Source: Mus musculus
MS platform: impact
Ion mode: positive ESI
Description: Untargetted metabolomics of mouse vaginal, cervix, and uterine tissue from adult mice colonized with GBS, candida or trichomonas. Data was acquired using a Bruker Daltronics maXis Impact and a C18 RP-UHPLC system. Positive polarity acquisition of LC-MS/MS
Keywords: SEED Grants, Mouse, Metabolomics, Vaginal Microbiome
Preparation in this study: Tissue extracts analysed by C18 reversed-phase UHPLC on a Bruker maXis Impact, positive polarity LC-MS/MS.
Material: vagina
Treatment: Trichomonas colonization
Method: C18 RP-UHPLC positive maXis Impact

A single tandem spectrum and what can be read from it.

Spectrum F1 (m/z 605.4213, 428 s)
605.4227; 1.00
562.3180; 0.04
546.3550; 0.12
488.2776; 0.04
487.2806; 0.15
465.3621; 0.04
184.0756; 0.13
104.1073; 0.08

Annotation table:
F1 (605.4213): Unassigned.
